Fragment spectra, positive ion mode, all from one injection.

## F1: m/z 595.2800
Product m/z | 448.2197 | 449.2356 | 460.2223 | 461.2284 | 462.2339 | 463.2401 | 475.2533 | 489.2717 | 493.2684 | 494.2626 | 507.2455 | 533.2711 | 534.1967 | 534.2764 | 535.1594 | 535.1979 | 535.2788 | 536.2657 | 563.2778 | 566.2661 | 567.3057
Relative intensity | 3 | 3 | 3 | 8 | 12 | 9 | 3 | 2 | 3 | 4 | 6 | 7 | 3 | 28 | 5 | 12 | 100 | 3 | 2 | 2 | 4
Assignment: Not annotated. RT 1267 s.

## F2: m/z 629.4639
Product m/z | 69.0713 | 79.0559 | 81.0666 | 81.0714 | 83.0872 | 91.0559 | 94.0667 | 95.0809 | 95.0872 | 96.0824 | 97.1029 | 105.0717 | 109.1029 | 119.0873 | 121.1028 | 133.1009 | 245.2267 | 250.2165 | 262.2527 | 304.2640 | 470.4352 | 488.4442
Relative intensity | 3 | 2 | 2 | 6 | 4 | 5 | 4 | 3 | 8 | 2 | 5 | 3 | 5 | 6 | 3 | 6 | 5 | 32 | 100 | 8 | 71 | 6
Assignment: Likely formula C34H65N2O6P ([M+H]+, ion C34H66N2O6P+). RT 1276 s.
Peak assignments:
  488.4442 C32H58NO2+
  470.4352 C32H56NO+
  304.2640 C20H34NO+
  262.2527 C18H32N+
  250.2165 C16H28NO+
  245.2267 C18H29+
  133.1009 C10H13+

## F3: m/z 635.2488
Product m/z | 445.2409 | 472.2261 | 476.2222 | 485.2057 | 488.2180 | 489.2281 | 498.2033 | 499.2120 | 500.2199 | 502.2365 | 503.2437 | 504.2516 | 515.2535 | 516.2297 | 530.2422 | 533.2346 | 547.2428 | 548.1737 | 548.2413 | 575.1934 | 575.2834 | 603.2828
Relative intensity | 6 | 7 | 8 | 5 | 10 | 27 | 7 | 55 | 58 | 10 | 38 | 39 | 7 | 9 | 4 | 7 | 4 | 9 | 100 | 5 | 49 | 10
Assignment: Unknown. RT 1276 s.

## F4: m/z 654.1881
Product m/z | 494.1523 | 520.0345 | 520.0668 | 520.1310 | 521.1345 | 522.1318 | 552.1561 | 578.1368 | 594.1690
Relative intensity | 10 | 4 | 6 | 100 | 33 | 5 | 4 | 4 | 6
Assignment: No annotation. RT 1279 s.

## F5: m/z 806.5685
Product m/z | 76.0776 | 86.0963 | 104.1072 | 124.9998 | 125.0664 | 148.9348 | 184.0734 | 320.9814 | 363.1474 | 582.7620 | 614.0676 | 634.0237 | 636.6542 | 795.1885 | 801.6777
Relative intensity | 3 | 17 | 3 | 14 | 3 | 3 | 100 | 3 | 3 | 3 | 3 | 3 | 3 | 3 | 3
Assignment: phosphatidylcholine; PC 38:6; C46H80NO8P; [M+H]+. RT 1285 s.
Peak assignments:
  184.0734 C5H15NO4P+
  124.9998 C2H6O4P+
  86.0963 C5H12N+

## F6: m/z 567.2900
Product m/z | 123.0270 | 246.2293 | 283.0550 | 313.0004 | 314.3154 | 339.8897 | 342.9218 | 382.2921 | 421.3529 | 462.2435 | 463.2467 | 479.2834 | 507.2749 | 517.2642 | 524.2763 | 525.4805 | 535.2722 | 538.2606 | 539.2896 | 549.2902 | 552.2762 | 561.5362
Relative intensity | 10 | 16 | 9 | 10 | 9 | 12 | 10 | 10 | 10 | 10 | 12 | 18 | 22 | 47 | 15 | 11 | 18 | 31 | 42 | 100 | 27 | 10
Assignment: Unassigned. RT 1302 s.

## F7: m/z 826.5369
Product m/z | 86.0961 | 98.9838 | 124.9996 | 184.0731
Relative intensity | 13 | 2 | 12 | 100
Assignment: Fragments are those of a phosphatidylcholine. Mass fits PC 40:10, C48H76NO8P, as [M+H]+. RT 1303 s.
Peak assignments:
  184.0731 C5H15NO4P+
  124.9996 C2H6O4P+
  86.0961 C5H12N+

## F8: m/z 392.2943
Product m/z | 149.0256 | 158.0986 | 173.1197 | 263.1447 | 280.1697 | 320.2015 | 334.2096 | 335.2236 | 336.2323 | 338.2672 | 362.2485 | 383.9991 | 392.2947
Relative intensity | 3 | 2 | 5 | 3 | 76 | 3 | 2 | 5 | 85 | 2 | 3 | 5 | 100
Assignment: Likely formula C27H37NO ([M+H]+, ion C27H38NO+). RT 1303 s.
Peak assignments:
  392.2947 C27H38NO+ precursor
  336.2323 C23H30NO+ (C4H8 lost)
  280.1697 C19H22NO+

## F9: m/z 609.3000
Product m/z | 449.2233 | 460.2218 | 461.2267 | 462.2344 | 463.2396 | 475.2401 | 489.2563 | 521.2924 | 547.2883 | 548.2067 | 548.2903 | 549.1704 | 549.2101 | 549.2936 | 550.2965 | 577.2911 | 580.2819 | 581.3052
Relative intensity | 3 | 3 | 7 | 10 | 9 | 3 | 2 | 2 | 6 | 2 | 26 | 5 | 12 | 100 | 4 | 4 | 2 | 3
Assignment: No annotation. RT 1313 s.

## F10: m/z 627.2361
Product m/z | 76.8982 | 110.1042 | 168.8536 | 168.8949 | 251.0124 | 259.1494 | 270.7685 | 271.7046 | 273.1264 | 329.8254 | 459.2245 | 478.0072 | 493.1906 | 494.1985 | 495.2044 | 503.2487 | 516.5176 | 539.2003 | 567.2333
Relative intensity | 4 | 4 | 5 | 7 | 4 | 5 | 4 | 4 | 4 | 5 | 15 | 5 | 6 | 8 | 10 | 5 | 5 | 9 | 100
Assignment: No confident match or formula. RT 1317 s.

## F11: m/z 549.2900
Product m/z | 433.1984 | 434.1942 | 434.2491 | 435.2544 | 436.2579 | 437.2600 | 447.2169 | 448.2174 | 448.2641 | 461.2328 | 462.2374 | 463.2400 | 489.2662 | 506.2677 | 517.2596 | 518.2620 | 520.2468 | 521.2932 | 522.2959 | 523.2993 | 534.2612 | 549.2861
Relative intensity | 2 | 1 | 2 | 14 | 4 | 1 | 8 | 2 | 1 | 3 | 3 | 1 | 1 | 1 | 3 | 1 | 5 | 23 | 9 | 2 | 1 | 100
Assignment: No confident match or formula. RT 1335 s.

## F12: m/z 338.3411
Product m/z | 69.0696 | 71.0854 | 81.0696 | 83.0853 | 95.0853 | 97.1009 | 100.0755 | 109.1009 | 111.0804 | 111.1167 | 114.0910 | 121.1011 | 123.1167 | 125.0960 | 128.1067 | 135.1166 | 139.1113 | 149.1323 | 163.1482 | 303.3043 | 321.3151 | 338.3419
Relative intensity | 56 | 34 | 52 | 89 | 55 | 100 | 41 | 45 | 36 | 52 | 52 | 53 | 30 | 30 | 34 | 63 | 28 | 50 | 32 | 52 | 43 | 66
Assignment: Lipid FA 22:1 amide (C22H43NO, [M+H]+), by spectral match. RT 1339 s.
Peak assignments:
  338.3419 C22H44NO+ precursor
  321.3151 C22H41O+ (NH3 lost)
  303.3043 C22H39+ (H2O + NH3 lost)
  163.1482 C12H19+
  149.1323 C11H17+
  139.1113 C9H15O+
  135.1166 C10H15+
  128.1067 C7H14NO+
  125.0960 C8H13O+
  123.1167 C9H15+
  121.1011 C9H13+
  114.0910 C6H12NO+
  111.1167 C8H15+
  111.0804 C7H11O+
  109.1009 C8H13+
  100.0755 C5H10NO+
  97.1009 C7H13+
  95.0853 C7H11+
  83.0853 C6H11+
  81.0696 C6H9+
  71.0854 C5H11+
  69.0696 C5H9+

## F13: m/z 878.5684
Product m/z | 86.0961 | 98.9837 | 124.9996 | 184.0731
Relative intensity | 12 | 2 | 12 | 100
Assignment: PC 44:12, C52H80NO8P, [M+H]+; phosphatidylcholine by its class-specific fragments. RT 1343 s.
Peak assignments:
  184.0731 C5H15NO4P+
  124.9996 C2H6O4P+
  86.0961 C5H12N+

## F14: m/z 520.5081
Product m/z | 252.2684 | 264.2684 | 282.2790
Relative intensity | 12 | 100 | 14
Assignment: Fragments are those of a ceramide. Mass fits Cer 18:1;O2/16:0, C34H67NO3, as [M+H-H2O]+. RT 1345 s.
Peak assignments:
  282.2790 C18H36NO+
  264.2684 C18H34N+
  252.2684 C17H34N+

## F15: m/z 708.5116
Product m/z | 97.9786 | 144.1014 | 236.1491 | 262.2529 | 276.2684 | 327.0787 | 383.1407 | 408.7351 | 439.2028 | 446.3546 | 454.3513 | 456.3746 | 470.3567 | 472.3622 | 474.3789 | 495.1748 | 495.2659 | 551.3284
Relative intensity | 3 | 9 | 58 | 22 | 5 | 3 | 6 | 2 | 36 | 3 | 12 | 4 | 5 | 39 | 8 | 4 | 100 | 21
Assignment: No confident match or formula. RT 1373 s.

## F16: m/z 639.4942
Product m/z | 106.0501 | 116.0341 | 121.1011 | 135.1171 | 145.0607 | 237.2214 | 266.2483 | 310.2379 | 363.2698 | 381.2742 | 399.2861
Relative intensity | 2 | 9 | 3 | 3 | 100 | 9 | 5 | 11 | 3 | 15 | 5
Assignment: Likely formula C36H66N2O7 ([M+H]+, ion C36H67N2O7+). RT 1374 s.
Peak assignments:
  399.2861 C21H39N2O5+
  381.2742 C21H37N2O4+
  310.2379 C18H32NO3+
  266.2483 C17H32NO+
  237.2214 C16H29O+
  145.0607 C5H9N2O3+
  116.0341 C4H6NO3+
Ranked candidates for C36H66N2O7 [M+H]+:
  CC(C)CCCCCCCC=CCCC(=O)OC(CCCCCCCCCCC(C)C)CC(=O)NCC(=O)NC(CO)C(=O)O, p=0.50
  CCCCCC=CCCCCCCCC(=O)OC(CCCCCCCC)CCCCCCC(=O)NCC(=O)NC(CO)C(=O)O, p=0.14
  something else, p=0.36

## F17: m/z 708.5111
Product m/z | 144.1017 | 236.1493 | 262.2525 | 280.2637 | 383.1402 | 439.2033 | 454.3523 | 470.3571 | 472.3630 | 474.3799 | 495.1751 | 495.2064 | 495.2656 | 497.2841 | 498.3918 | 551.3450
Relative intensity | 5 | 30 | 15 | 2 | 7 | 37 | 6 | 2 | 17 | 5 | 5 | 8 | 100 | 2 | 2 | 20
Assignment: No annotation. RT 1375 s.

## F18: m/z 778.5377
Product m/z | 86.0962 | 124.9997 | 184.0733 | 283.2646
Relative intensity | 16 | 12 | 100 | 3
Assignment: phosphatidylcholine; PC 36:6; C44H76NO8P; [M+H]+. RT 1383 s.
Peak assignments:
  184.0733 C5H15NO4P+
  124.9997 C2H6O4P+
  86.0962 C5H12N+

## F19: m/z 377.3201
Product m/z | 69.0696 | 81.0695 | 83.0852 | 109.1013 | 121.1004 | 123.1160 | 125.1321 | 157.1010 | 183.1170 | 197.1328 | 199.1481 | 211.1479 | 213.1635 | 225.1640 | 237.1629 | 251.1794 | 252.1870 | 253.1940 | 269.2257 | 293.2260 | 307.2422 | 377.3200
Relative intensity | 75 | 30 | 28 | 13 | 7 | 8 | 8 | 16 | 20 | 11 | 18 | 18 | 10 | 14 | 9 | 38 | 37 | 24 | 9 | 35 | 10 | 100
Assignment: Composition C28H41+; not identified further. RT 1389 s.
Peak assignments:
  377.3200 C28H41+ precursor
  307.2422 C23H31+ (C5H10 lost)
  293.2260 C22H29+ (C6H12 lost)
  269.2257 C20H29+
  253.1940 C19H25+
  252.1870 C19H24+•
  251.1794 C19H23+
  237.1629 C18H21+
  225.1640 C17H21+
  213.1635 C16H21+
  211.1479 C16H19+
  199.1481 C15H19+
  197.1328 C15H17+
  183.1170 C14H15+
  157.1010 C12H13+
  125.1321 C9H17+
  123.1160 C9H15+
  121.1004 C9H13+
  109.1013 C8H13+
  83.0852 C6H11+
  81.0695 C6H9+
  69.0696 C5H9+

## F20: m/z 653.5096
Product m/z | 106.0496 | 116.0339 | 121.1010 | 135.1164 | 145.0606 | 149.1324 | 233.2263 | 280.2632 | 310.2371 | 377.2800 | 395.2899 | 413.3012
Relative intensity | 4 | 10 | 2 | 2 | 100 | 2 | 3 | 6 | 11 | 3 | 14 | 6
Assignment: Likely formula C37H68N2O7 ([M+H]+, ion C37H69N2O7+). RT 1390 s.
Peak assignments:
  413.3012 C22H41N2O5+
  395.2899 C22H39N2O4+
  310.2371 C18H32NO3+
  280.2632 C18H34NO+
  145.0606 C5H9N2O3+
  116.0339 C4H6NO3+
Ranked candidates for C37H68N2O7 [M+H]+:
  CC(C)CCCCCCCC=CCCC(=O)OC(CCCCCCCCCCCC(C)C)CC(=O)NCC(=O)NC(CO)C(=O)O, p=0.46
  CCCCCC=CCCCCCCCC(=O)OC(CCCCCCCC)CCCCCCCC(=O)NCC(=O)NC(CO)C(=O)O, p=0.09
  something else, p=0.45

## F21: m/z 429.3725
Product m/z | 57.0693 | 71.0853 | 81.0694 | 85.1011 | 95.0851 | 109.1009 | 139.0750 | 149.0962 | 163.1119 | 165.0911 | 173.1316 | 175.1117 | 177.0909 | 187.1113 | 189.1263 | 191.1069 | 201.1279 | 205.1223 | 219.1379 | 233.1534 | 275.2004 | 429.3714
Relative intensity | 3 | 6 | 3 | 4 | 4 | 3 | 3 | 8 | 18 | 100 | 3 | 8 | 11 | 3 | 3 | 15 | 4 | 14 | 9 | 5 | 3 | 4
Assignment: Composition C29H49O2+; not identified further. RT 1395 s.
Peak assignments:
  429.3714 C29H49O2+ precursor
  233.1534 C15H21O2+
  219.1379 C14H19O2+
  205.1223 C13H17O2+
  191.1069 C12H15O2+
  177.0909 C11H13O2+
  175.1117 C12H15O+
  165.0911 C10H13O2+
  163.1119 C11H15O+
  149.0962 C10H13O+
  71.0853 C5H11+
Ranked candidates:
  Cc1c(C)c2c(c(C)c1O)C=CC(C)(CCCC(C)CCCC(C)CCCC(C)C)O2 as [M+H]+, p=0.12
  Tocopherylquinone, CC1=C(C)C(=O)C(CCC(C)(O)CCCC(C)CCCC(C)CCCC(C)C)=C(C)C1=O as [M+H-H2O]+, p=0.09
  Cc1c(C)c2c(c(C)c1O)CCC(C)(CCCC(C)CCCC(C)CCCC(C)(C)O)O2 as [M+H-H2O]+, p=0.04
  13-hydroxy-alpha-tocopherol, Cc1c(C)c2c(c(C)c1O)CCC(C)(CCCC(C)CCCC(C)CCCC(C)CO)O2 as [M+H-H2O]+, p=0.03
  something else, p=0.72

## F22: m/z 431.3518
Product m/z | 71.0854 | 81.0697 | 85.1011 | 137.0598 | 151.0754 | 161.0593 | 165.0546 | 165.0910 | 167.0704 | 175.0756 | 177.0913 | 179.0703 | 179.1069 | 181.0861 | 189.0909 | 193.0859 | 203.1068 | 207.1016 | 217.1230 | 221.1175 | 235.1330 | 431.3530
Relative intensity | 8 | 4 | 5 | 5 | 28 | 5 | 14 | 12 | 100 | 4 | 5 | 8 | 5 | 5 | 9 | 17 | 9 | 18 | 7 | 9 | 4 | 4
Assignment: Composition C28H47O3+; not identified further. RT 1405 s.
Peak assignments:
  431.3530 C28H47O3+ precursor
  221.1175 C13H17O3+
  217.1230 C14H17O2+
  207.1016 C12H15O3+
  203.1068 C13H15O2+
  193.0859 C11H13O3+
  189.0909 C12H13O2+
  181.0861 C10H13O3+
  179.1069 C11H15O2+
  179.0703 C10H11O3+
  177.0913 C11H13O2+
  175.0756 C11H11O2+
  167.0704 C9H11O3+
  165.0910 C10H13O2+
  165.0546 C9H9O3+
  161.0593 C10H9O2+
  151.0754 C9H11O2+
  137.0598 C8H9O2+
  85.1011 C6H13+
  81.0697 C6H9+
  71.0854 C5H11+

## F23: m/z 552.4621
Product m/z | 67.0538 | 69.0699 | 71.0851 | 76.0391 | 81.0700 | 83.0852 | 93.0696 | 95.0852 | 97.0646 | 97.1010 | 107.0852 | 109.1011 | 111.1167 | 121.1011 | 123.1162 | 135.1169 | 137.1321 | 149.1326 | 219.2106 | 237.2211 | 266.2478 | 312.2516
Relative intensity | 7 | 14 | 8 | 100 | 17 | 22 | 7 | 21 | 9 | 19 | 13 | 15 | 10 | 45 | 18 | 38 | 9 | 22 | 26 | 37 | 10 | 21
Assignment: Composition C33H62NO5+; not identified further. Class: Carboxylic acids and derivatives. RT 1408 s.
Peak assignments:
  266.2478 C17H32NO+
  237.2211 C16H29O+
  219.2106 C16H27+
  149.1326 C11H17+
  137.1321 C10H17+
  135.1169 C10H15+
  123.1162 C9H15+
  121.1011 C9H13+
  111.1167 C8H15+
  109.1011 C8H13+
  107.0852 C8H11+
  97.1010 C7H13+
  97.0646 C6H9O+
  95.0852 C7H11+
  93.0696 C7H9+
  83.0852 C6H11+
  81.0700 C6H9+
  76.0391 C2H6NO2+
  71.0851 C5H11+
  69.0699 C5H9+
  67.0538 C5H7+

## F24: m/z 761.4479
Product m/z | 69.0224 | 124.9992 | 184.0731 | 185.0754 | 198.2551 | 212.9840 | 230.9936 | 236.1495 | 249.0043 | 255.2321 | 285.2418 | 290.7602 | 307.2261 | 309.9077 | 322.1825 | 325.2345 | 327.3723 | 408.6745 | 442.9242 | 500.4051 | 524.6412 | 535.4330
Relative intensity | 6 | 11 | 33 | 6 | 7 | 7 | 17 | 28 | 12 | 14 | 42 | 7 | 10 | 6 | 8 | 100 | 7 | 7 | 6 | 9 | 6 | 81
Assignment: Not annotated. RT 1423 s.

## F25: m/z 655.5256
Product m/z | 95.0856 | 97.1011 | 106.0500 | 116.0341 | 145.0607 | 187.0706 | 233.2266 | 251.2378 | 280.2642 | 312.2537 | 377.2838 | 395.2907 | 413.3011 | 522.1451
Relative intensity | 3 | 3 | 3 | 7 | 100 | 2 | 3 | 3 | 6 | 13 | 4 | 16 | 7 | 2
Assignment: Likely formula C37H70N2O7 ([M+H]+, ion C37H71N2O7+). RT 1424 s.
Peak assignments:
  413.3011 C22H41N2O5+
  395.2907 C22H39N2O4+
  312.2537 C18H34NO3+
  280.2642 C18H34NO+
  145.0607 C5H9N2O3+
  116.0341 C4H6NO3+
Ranked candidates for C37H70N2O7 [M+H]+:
  CC(C)CCCCCCCCCCCC(=O)OC(CCCCCCCCCCCC(C)C)CC(=O)NCC(=O)NC(CO)C(=O)O, p=0.49
  NAGlySer 15:0/17:0, CCCCCCCCCCCCCCC(=O)OC(CCCCCCCC)CCCCCCCC(=O)NCC(=O)NC(CO)C(=O)O, p=0.08
  something else, p=0.43

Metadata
Source given for the study: environmental samples
Acquired on: Q Exactive
Preparation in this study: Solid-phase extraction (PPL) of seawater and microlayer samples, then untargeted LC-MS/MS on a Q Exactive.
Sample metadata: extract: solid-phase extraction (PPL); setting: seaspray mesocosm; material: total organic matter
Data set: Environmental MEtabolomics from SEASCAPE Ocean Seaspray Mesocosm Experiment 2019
